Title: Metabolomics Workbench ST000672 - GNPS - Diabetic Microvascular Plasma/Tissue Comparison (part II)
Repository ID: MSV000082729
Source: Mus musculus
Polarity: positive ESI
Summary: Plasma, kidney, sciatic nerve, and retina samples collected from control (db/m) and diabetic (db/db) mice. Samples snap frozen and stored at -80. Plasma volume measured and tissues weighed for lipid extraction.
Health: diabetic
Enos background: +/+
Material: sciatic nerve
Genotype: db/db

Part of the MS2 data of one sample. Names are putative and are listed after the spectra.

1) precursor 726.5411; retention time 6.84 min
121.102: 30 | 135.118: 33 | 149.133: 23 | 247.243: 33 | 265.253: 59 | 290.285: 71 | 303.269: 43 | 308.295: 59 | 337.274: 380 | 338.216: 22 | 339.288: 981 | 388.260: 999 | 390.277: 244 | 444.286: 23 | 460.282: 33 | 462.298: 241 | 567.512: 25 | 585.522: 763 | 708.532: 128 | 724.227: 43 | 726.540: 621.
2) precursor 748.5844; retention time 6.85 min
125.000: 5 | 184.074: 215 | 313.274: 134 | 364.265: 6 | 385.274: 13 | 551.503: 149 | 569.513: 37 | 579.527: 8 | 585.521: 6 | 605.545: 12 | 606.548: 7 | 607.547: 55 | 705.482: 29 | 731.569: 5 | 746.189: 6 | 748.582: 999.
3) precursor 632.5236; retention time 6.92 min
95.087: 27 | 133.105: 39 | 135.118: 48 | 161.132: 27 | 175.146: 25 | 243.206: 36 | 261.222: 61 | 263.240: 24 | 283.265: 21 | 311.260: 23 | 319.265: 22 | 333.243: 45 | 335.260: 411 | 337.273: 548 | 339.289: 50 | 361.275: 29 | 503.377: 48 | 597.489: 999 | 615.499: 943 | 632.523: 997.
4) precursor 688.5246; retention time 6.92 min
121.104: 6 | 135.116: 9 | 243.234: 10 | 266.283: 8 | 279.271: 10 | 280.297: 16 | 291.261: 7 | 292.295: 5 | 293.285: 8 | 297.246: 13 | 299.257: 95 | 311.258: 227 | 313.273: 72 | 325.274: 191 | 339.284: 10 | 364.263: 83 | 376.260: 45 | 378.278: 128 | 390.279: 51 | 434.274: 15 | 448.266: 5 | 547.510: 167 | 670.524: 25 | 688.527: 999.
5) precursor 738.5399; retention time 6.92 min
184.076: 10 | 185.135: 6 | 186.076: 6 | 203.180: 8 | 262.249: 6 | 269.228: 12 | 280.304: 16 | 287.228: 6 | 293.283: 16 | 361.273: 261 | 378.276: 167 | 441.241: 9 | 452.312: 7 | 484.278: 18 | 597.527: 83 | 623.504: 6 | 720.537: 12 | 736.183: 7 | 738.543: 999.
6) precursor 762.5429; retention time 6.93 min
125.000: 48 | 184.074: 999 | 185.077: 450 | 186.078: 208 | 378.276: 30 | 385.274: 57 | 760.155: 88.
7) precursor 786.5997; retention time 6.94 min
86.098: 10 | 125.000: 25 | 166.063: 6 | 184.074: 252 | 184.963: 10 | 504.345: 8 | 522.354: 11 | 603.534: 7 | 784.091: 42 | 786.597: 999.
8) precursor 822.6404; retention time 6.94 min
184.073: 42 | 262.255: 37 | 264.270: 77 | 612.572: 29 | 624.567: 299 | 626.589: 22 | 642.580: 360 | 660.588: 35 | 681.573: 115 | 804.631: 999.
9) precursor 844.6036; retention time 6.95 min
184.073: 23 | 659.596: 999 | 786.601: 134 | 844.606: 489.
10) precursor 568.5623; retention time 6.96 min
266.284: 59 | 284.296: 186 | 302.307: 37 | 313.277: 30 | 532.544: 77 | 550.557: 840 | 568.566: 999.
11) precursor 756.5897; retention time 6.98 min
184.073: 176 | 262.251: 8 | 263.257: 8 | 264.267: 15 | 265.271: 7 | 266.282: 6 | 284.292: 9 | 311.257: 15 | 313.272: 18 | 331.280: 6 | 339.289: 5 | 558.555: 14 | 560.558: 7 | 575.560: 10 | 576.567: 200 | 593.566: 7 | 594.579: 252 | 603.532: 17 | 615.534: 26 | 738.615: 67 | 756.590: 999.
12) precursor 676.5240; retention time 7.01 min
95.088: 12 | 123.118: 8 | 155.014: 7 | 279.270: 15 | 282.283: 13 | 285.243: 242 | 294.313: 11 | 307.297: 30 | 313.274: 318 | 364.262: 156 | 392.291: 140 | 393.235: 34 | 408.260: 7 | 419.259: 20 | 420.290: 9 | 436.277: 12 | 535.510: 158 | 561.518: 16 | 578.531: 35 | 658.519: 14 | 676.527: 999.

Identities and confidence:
1 (726.5411): C41H77NO7P+; most likely C41H76NO7P as [M+H]+. No structure assigned. Likely class: Glycerophospholipids.
Annotated peaks: 726.540 precursor | 708.532 C41H75NO6P+ loss of H2O | 585.522 C39H69O3+ | 462.298 C23H45NO6P+ | 390.277 C20H41NO4P+ | 388.260 C20H39NO4P+ | 339.288 C21H39O3+ | 337.274 C21H37O3+ | 308.295 C20H38NO+ | 303.269 C21H35O+ | 290.285 C20H36N+ | 265.253 C18H33O+
2 (748.5844): Level 3: PC 33:0 | C41H82NO8P | [M+H]+.
Annotated peaks: 748.582 precursor | 569.513 C35H69O5+ | 551.503 C35H67O4+ | 313.274 C19H37O3+ | 184.074 C5H15NO4P+
3 (632.5236): [M+NH4]+ of DG 18:2_18:3, C39H66O5 (rule-based lipid annotation).
Annotated peaks: 632.523 precursor | 615.499 C39H67O5+ loss of NH3 | 597.489 C39H65O4+ loss of H2O + NH3 | 503.377 C31H51O5+ | 339.289 C21H39O3+ | 337.273 C21H37O3+ | 335.260 C21H35O3+ | 333.243 C21H33O3+ | 261.222 C18H29O+ | 135.118 C10H15+
4 (688.5246): C38H75NO7P+; most likely C38H74NO7P as [M+H]+. No structure assigned. Likely class: Glycerophospholipids.
Annotated peaks: 688.527 precursor | 547.510 C36H67O3+ | 390.279 C20H41NO4P+ | 376.260 C19H39NO4P+ | 325.274 C20H37O3+ | 313.273 C19H37O3+ | 311.258 C19H35O3+ | 299.257 C18H35O3+ | 135.116 C10H15+
5 (738.5399): C42H77NO7P+; most likely C42H76NO7P as [M+H]+. No structure assigned. Likely class: Glycerophospholipids.
Annotated peaks: 738.543 precursor | 720.537 C42H75NO6P+ loss of H2O | 597.527 C40H69O3+ | 378.276 C19H41NO4P+ | 361.273 C23H37O3+ | 293.283 C20H37O+ | 269.228 C20H29+
6 (762.5429): [M+H]+ of PC O-36:7, C44H76NO7P (rule-based lipid annotation). Only the total of carbons and double bonds is known.
Annotated peaks: 184.074 C5H15NO4P+ | 125.000 C2H6O4P+
7 (786.5997): Level 3: PC 36:2 | C44H84NO8P | [M+H]+.
Annotated peaks: 786.597 precursor | 522.354 C26H53NO7P+ | 184.074 C5H15NO4P+ | 125.000 C2H6O4P+
8 (822.6404): Lipid HexCer 42:4;O3 (C48H87NO9, [M+H]+); chains and positions are not fixed.
Annotated peaks: 804.631 C48H86NO8+ loss of H2O | 264.270 C18H34N+
9 (844.6036): Fragments are those of a phosphatidylserine. Mass fits PS 40:2, C46H86NO10P, as [M+H]+.
Annotated peaks: 844.606 precursor | 786.601 C44H85NO8P+ loss of C2H2O2 | 659.596 C43H79O4+
10 (568.5623): C36H73NO3, seen as [M+H]+: Cer 36:0;O2.
Annotated peaks: 568.566 precursor | 550.557 C36H72NO2+ loss of H2O | 532.544 C36H70NO+ loss of 2 H2O | 302.307 C18H40NO2+ | 284.296 C18H38NO+ | 266.284 C18H36N+
11 (756.5897): Precursor ion composition C43H83NO7P+; no structure assigned.
Annotated peaks: 756.590 precursor | 615.534 C40H71O4+ | 603.532 C39H71O4+ | 594.579 C38H76NO3+ | 313.272 C19H37O3+ | 311.257 C19H35O3+ | 184.073 C5H15NO4P+
12 (676.5240): C37H75NO7P+; most likely C37H74NO7P as [M+H]+. No structure assigned. Likely class: Glycerophospholipids.
Annotated peaks: 676.527 precursor | 658.519 C37H73NO6P+ loss of H2O | 578.531 C33H73NO4P+ loss of C4H2O3 | 535.510 C35H67O3+ | 392.291 C20H43NO4P+ | 313.274 C19H37O3+ | 285.243 C17H33O3+ | 279.270 C19H35O+
